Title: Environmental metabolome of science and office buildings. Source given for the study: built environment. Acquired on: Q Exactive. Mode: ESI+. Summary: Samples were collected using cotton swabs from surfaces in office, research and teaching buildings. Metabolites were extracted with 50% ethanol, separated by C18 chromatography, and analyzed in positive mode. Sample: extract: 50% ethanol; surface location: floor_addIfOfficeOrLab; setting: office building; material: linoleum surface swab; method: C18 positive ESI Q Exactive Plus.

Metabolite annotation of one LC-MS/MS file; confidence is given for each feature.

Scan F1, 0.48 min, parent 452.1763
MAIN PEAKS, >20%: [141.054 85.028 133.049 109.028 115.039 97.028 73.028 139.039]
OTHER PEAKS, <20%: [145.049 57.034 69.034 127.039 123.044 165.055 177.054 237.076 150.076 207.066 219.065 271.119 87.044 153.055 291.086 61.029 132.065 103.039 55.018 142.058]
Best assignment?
C18H30NO12+; most likely C18H26O12 as [M+NH4]+. No structure assigned. Confidence 0.96.
Peak formulas, by exact mass: 291.086: C15H15O6+; 237.076: C12H13O5+; 219.065: C12H11O4+; 177.054: C10H9O3+; 165.055: C9H9O3+; 153.055: C8H9O3+; 150.076: C5H12NO4+; 145.049: C6H9O4+; 141.054: C7H9O3+; 139.039: C7H7O3+; 133.049: C5H9O4+; 127.039: C6H7O3+; 123.044: C7H7O2+; 115.039: C5H7O3+; 109.028: C6H5O2+; 103.039: C4H7O3+; 97.028: C5H5O2+; 87.044: C4H7O2+; 85.028: C4H5O2+; 73.028: C3H5O2+; 69.034: C4H5O+; 61.029: C2H5O2+; 57.034: C3H5O+; 55.018: C3H3O+

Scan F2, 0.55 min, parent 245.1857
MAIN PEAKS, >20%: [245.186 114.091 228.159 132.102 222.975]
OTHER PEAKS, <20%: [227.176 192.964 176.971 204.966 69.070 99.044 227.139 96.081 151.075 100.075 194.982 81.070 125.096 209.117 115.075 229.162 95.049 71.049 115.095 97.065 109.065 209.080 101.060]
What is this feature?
C12H25N2O3+; most likely C12H24N2O3 as [M+H]+. No structure assigned. Confidence 0.95.
Peak formulas, by exact mass: 245.186: C12H25N2O3+ precursor; 228.159: C12H22NO3+ (NH3 lost); 227.176: C12H23N2O2+ (H2O lost); 132.102: C6H14NO2+; 125.096: C8H13O+; 115.075: C6H11O2+; 114.091: C6H12NO+; 109.065: C7H9O+; 101.060: C5H9O2+; 100.075: C5H10NO+; 99.044: C5H7O2+; 97.065: C6H9O+; 96.081: C6H10N+; 95.049: C6H7O+; 81.070: C6H9+; 71.049: C4H7O+; 69.070: C5H9+

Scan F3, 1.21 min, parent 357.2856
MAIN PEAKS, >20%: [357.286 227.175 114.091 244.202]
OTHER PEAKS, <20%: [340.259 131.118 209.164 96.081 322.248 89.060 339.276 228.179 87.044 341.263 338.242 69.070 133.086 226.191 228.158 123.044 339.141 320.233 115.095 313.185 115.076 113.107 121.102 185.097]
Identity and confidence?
C18H37N4O3+; most likely C18H36N4O3 as [M+H]+. No structure assigned. Confidence 0.98.
Possible structures for C18H36N4O3 [M+H]+ (probability): NCCCCCC(=O)NCCCCCC(=O)NCCCCCC(N)=O (in silico) 0.21; not listed 0.79
Peak formulas, by exact mass: 357.286: C18H37N4O3+ precursor; 340.259: C18H34N3O3+ (NH3 lost); 339.276: C18H35N4O2+ (H2O lost); 322.248: C18H32N3O2+ (H2O + NH3 lost); 244.202: C12H26N3O2+; 227.175: C12H23N2O2+; 209.164: C12H21N2O+; 131.118: C6H15N2O+; 114.091: C6H12NO+; 96.081: C6H10N+; 87.044: C4H7O2+

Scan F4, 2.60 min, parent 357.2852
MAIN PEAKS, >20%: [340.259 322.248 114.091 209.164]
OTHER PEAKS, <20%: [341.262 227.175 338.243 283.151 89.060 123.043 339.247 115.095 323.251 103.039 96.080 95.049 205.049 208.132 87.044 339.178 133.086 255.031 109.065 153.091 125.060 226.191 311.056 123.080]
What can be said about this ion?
Ion formula probably C18H37N4O3+. Confidence 0.63.
Possible structures (probability): O=C1CCCCCNC(=O)CCCCCNC(=O)CCCCCN1 as [M+NH4]+ 0.22; NCCCCCC(=O)NCCCCCC(=O)NCCCCCC(N)=O as [M+H]+ (in silico) 0.03; not listed 0.75
Peak formulas, by exact mass: 340.259: C18H34N3O3+ (NH3 lost); 322.248: C18H32N3O2+ (H2O + NH3 lost); 227.175: C12H23N2O2+; 209.164: C12H21N2O+; 123.043: C7H7O2+; 114.091: C6H12NO+; 103.039: C4H7O3+; 96.080: C6H10N+; 95.049: C6H7O+; 87.044: C4H7O2+

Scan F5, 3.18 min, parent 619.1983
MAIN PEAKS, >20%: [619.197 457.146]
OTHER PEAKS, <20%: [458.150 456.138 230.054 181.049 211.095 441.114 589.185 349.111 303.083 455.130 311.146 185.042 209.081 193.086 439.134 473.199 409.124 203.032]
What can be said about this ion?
C28H36NaO14+; most likely C28H36O14 as [M+Na]+. No structure assigned. Confidence 0.97.
Possible structures for C28H36O14 [M+Na]+ (probability): COc1cc(C(=O)C2COC(c3cc(OC)c(OC4OC(CO)C(O)C(O)C4O)c(OC)c3)C2CO)cc(OC)c1O 0.16; COc1cc(C=CCO)cc(OC)c1OC(CO)C(=O)c1cc(OC)c(OC2OC(CO)C(O)C(O)C2O)c(OC)c1 (in silico) 0.06; not listed 0.78
Peak formulas, by exact mass: 619.197: C28H36NaO14+ precursor; 457.146: C22H26NaO9+; 456.138: C22H25NaO9+•; 211.095: C11H15O4+; 181.049: C9H9O4+

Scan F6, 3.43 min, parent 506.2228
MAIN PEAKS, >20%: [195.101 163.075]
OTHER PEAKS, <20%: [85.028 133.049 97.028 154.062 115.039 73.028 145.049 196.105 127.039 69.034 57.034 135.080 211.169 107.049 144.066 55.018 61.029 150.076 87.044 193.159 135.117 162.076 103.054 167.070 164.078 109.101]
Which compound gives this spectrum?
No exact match. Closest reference: Gaultherin, COC(=O)c1ccccc1OC1OC(COC2OCC(O)C(O)C2O)C(O)C(O)C1O ([M+NH4]+ 464.1763), shifted by +42.0470 (+C3H6). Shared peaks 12, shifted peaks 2. Formula C22H32O12, [M+NH4]+. The link is tentative.
Peak formulas, by exact mass: 195.101: C11H15O3+; 163.075: C10H11O2+; 145.049: C6H9O4+; 133.049: C5H9O4+; 127.039: C6H7O3+; 115.039: C5H7O3+; 97.028: C5H5O2+; 87.044: C4H7O2+; 85.028: C4H5O2+; 73.028: C3H5O2+; 69.034: C4H5O+; 61.029: C2H5O2+; 57.034: C3H5O+; 55.018: C3H3O+

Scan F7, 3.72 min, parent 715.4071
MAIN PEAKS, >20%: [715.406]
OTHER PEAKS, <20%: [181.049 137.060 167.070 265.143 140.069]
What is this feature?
C31H64NaO16+; most likely C31H64O16 as [M+Na]+. No structure assigned. Class: Organooxygen compounds. Another ion of the same compound would help confirm this. Confidence 0.92.
Peak formulas, by exact mass: 715.406: C31H64NaO16+ precursor; 265.143: C15H21O4+; 181.049: C9H9O4+; 167.070: C9H11O3+; 137.060: C8H9O2+

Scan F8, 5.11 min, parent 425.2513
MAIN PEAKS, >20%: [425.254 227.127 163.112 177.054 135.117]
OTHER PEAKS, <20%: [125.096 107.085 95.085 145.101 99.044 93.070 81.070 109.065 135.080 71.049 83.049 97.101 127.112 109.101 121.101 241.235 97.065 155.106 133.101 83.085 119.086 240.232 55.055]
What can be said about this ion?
C23H37O7+; most likely C23H36O7 as [M+H]+. No structure assigned. Confidence 0.73.
Peak formulas, by exact mass: 425.254: C23H37O7+ precursor; 227.127: C12H19O4+; 177.054: C10H9O3+; 163.112: C11H15O+; 155.106: C9H15O2+; 145.101: C11H13+; 135.117: C10H15+; 135.080: C9H11O+; 133.101: C10H13+; 127.112: C8H15O+; 125.096: C8H13O+; 121.101: C9H13+; 119.086: C9H11+; 109.101: C8H13+; 109.065: C7H9O+; 107.085: C8H11+; 99.044: C5H7O2+; 97.101: C7H13+; 97.065: C6H9O+; 95.085: C7H11+; 93.070: C7H9+; 83.085: C6H11+; 83.049: C5H7O+; 81.070: C6H9+; 71.049: C4H7O+; 55.055: C4H7+

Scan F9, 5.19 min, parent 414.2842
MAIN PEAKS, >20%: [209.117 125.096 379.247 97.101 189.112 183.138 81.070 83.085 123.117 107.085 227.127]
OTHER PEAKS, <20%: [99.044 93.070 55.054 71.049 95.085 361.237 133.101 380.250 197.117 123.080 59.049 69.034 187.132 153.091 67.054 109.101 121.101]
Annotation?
C22H40NO6+; most likely C22H36O6 as [M+NH4]+. No structure assigned. Confidence 0.94.
Peak formulas, by exact mass: 379.247: C22H35O5+ (H2O + NH3 lost); 361.237: C22H33O4+ (2 H2O + NH3 lost); 227.127: C12H19O4+; 209.117: C12H17O3+; 197.117: C11H17O3+; 189.112: C9H17O4+; 187.132: C10H19O3+; 183.138: C11H19O2+; 153.091: C9H13O2+; 133.101: C10H13+; 125.096: C8H13O+; 123.117: C9H15+; 123.080: C8H11O+; 121.101: C9H13+; 109.101: C8H13+; 107.085: C8H11+; 99.044: C5H7O2+; 97.101: C7H13+; 95.085: C7H11+; 93.070: C7H9+; 83.085: C6H11+; 81.070: C6H9+; 71.049: C4H7O+; 69.034: C4H5O+; 67.054: C5H7+; 59.049: C3H7O+; 55.054: C4H7+

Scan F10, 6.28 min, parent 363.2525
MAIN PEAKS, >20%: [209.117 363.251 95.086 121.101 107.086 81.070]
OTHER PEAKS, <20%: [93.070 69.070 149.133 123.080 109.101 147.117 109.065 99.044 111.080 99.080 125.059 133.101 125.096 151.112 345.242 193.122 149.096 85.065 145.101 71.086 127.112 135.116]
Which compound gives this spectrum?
The ion is C22H35O4+. Confidence 0.99.
Peak formulas, by exact mass: 363.251: C22H35O4+ precursor; 345.242: C22H33O3+ (H2O lost); 209.117: C12H17O3+; 193.122: C12H17O2+; 151.112: C10H15O+; 149.133: C11H17+; 149.096: C10H13O+; 147.117: C11H15+; 145.101: C11H13+; 135.116: C10H15+; 133.101: C10H13+; 127.112: C8H15O+; 125.096: C8H13O+; 125.059: C7H9O2+; 123.080: C8H11O+; 121.101: C9H13+; 111.080: C7H11O+; 109.101: C8H13+; 109.065: C7H9O+; 107.086: C8H11+; 99.080: C6H11O+; 99.044: C5H7O2+; 95.086: C7H11+; 93.070: C7H9+; 85.065: C5H9O+; 81.070: C6H9+; 71.086: C5H11+; 69.070: C5H9+

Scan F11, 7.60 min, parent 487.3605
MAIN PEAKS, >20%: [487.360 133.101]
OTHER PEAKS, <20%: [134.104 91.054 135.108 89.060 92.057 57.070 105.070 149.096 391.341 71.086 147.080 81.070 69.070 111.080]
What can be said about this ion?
C25H52NaO7+; most likely C25H52O7 as [M+Na]+. No structure assigned. Class: Organooxygen compounds. Another ion of the same compound would help confirm this. Confidence 0.93.
Peak formulas, by exact mass: 487.360: C25H52NaO7+ precursor; 133.101: C10H13+; 91.054: C7H7+

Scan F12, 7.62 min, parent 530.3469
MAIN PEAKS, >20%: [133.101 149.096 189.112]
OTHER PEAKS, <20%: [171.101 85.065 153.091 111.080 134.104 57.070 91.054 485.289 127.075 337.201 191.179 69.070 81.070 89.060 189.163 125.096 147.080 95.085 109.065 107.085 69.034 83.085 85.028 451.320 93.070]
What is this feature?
The ion is C31H48NO6+. Class: Benzene and substituted derivatives. Confidence 0.97.
Peak formulas, by exact mass: 485.289: C29H41O6+ (C2H7N lost); 337.201: C19H29O5+; 191.179: C14H23+; 189.112: C9H17O4+; 171.101: C9H15O3+; 153.091: C9H13O2+; 149.096: C10H13O+; 133.101: C10H13+; 127.075: C7H11O2+; 111.080: C7H11O+; 91.054: C7H7+; 85.065: C5H9O+; 69.070: C5H9+; 57.070: C4H9+

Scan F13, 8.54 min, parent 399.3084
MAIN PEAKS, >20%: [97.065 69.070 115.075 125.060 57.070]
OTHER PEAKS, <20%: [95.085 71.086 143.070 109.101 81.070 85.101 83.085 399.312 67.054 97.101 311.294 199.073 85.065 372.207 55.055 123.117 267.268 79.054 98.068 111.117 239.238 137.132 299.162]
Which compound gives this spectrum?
Ion formula probably C23H43O5+. Confidence 0.74.
Peak formulas, by exact mass: 399.312: C23H43O5+ precursor; 311.294: C20H39O2+ (C3H4O3 lost); 143.070: C7H11O3+; 125.060: C7H9O2+; 123.117: C9H15+; 115.075: C6H11O2+; 109.101: C8H13+; 97.101: C7H13+; 97.065: C6H9O+; 95.085: C7H11+; 85.101: C6H13+; 85.065: C5H9O+; 83.085: C6H11+; 81.070: C6H9+; 71.086: C5H11+; 69.070: C5H9+; 67.054: C5H7+; 57.070: C4H9+; 55.055: C4H7+

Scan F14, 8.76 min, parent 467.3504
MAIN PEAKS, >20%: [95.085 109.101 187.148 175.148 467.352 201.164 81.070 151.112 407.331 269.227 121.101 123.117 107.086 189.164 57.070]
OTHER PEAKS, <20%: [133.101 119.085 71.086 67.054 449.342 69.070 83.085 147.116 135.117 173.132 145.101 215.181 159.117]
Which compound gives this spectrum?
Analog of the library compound (CC(=CCCC(C)C1CCC2(C)C3=CCC4C(C)(C)C(=O)CCC4(C)C3CCC12C)C(=O)O); mass difference +12.0000, +C. 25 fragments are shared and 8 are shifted. So [M+H]+ of C31H46O3. The scaffold is a hypothesis.
Peak formulas, by exact mass: 467.352: C31H47O3+ precursor; 449.342: C31H45O2+ (H2O lost); 201.164: C15H21+; 189.164: C14H21+; 187.148: C14H19+; 175.148: C13H19+; 173.132: C13H17+; 159.117: C12H15+; 147.116: C11H15+; 145.101: C11H13+; 135.117: C10H15+; 133.101: C10H13+; 123.117: C9H15+; 121.101: C9H13+; 119.085: C9H11+; 109.101: C8H13+; 107.086: C8H11+; 95.085: C7H11+; 83.085: C6H11+; 81.070: C6H9+; 69.070: C5H9+; 67.054: C5H7+

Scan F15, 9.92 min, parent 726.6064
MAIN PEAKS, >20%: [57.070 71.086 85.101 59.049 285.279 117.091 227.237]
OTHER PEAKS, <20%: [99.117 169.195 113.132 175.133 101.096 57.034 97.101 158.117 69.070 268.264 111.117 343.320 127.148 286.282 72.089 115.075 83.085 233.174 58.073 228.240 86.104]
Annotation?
C39H84NO10+; most likely C39H80O10 as [M+NH4]+. No structure assigned. Class: Organooxygen compounds. Confidence 0.93.
Possible structures for C39H80O10 [M+NH4]+ (probability): CCCCCCCCCCCCOCC(C)OCC(C)OCC(C)OCC(C)OCC(C)OCC(C)OCC(C)OCC(C)OCC(C)O (in silico) 0.13; CCCCCCCCCCCCOC(C)COC(C)COC(C)COC(C)COC(C)COC(C)COC(C)COC(C)COC(C)CO 0.10; not listed 0.77
Peak formulas, by exact mass: 285.279: C18H37O2+; 227.237: C15H31O+; 175.133: C9H19O3+; 169.195: C12H25+; 117.091: C6H13O2+; 113.132: C8H17+; 101.096: C6H13O+; 99.117: C7H15+; 85.101: C6H13+; 71.086: C5H11+; 59.049: C3H7O+; 57.070: C4H9+; 57.034: C3H5O+
